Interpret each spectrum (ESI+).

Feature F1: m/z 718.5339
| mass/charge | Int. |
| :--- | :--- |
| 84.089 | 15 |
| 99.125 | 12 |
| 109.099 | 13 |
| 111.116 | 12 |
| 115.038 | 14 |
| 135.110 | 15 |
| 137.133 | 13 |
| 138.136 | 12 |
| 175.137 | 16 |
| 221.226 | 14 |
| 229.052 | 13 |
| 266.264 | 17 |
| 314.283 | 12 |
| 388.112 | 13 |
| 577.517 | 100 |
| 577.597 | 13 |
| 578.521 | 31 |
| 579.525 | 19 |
phosphatidylethanolamine; PE 34:1; C39H76NO8P; [M+H]+. tR 413 s.
Peak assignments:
- 111.116 C8H15+
- 115.038 C5H7O3+
- 137.133 C10H17+
- 221.226 C16H29+
- 314.283 C22H36N+
- 577.517 C37H69O4+

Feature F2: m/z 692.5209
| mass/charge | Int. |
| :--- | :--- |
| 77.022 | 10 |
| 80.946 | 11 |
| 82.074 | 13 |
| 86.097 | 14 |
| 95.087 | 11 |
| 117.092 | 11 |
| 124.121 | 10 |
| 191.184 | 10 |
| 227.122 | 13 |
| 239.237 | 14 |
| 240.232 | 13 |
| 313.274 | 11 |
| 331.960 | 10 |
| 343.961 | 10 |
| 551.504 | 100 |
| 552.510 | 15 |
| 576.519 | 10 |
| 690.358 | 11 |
[M+H]+ of PE 32:0, C37H74NO8P (rule-based lipid annotation). tR 493 s.
Peak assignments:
- 77.022 C2H5O3+
- 117.092 C6H13O2+
- 239.237 C16H31O+
- 240.232 C15H30NO+
- 313.274 C19H37O3+
- 551.504 C35H67O4+

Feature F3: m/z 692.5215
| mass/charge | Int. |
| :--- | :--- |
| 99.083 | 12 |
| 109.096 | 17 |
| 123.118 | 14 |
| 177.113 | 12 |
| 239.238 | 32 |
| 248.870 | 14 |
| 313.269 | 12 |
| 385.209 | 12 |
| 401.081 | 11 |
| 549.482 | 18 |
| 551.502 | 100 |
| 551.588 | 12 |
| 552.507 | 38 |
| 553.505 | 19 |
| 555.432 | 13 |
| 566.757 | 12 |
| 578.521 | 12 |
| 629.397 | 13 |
Level 3: PE 32:0 | C37H74NO8P | [M+H]+. Sum composition; the individual chains are not resolved. tR 525 s.
Peak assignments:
- 239.238 C16H31O+
- 551.502 C35H67O4+
- 555.432 C29H64O7P+
- 578.521 C33H73NO4P+

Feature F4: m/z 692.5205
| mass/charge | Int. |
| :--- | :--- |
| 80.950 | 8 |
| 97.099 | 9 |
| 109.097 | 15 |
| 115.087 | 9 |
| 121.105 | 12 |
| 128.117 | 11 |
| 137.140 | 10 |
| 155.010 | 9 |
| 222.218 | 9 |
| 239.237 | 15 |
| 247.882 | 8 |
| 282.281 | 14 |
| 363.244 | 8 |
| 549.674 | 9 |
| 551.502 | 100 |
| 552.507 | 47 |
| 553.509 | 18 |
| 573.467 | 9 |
Level 3: PE 32:0 | C37H74NO8P | [M+H]+. tR 526 s.
Peak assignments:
- 155.010 C3H8O5P+
- 239.237 C16H31O+
- 282.281 C18H36NO+
- 551.502 C35H67O4+

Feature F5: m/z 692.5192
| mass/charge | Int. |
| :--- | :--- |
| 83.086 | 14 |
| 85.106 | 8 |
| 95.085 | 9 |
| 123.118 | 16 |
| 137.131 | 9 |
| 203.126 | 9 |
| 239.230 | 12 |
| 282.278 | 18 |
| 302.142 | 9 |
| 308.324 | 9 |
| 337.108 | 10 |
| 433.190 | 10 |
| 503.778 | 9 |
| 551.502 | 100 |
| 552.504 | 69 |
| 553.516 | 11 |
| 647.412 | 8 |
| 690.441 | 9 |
Lipid: PE 32:0 (C37H74NO8P, [M+H]+). tR 556 s.
Peak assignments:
- 83.086 C6H11+
- 95.085 C7H11+
- 137.131 C10H17+
- 203.126 C10H19O4+
- 282.278 C18H36NO+
- 551.502 C35H67O4+
- 553.516 C35H69O4+

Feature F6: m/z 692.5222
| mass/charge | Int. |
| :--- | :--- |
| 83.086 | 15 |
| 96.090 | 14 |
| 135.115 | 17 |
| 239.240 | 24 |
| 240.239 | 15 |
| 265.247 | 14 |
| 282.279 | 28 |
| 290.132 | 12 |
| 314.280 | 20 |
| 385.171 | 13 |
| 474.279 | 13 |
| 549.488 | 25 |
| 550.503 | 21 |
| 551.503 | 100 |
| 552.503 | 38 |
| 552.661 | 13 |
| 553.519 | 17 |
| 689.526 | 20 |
Lipid: PE 32:0 (C37H74NO8P, [M+H]+). tR 558 s.
Peak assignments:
- 83.086 C6H11+
- 135.115 C10H15+
- 282.279 C18H36NO+
- 549.488 C35H65O4+
- 551.503 C35H67O4+
- 553.519 C35H69O4+

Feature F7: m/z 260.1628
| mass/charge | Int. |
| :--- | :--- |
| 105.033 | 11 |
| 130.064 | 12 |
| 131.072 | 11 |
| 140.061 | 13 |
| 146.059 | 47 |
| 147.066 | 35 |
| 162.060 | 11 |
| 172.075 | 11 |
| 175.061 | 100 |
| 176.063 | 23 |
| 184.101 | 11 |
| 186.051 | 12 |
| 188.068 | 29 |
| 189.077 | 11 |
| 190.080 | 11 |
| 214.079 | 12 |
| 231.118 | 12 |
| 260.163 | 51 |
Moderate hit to 2-heptyl-3-hydroxy-4(1H)-Quinolone, CCCCCCCc1[nH]c2ccccc2c(=O)c1O; C16H21NO2 as [M+H]+. The formula is firmer than the structure. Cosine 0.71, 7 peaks. tR 565 s.
Peak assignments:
- 130.064 C9H8N+
- 146.059 C9H8NO+
- 260.163 C16H22NO2+ (precursor)

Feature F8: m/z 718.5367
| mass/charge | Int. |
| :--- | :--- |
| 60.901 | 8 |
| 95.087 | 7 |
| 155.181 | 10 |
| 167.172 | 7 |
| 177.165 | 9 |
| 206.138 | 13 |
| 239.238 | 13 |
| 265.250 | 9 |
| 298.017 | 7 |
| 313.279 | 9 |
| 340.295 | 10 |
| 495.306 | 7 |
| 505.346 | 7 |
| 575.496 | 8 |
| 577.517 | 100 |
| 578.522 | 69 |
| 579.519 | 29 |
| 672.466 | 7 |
phosphatidylethanolamine; PE 34:1; C39H76NO8P; [M+H]+. tR 633 s.
Peak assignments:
- 206.138 C9H20NO4+
- 239.238 C16H31O+
- 265.250 C18H33O+
- 495.306 C24H48O8P+
- 577.517 C37H69O4+
- 578.522 C33H73NO4P+

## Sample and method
Mass spectrometer: maXis
Study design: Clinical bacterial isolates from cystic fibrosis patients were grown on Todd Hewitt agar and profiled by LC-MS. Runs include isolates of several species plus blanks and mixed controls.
Sample metadata: run type: blank
Project: CF Strains Todd Hewitt Agar
Tags: Cystic fibrosis, bacterial isolates
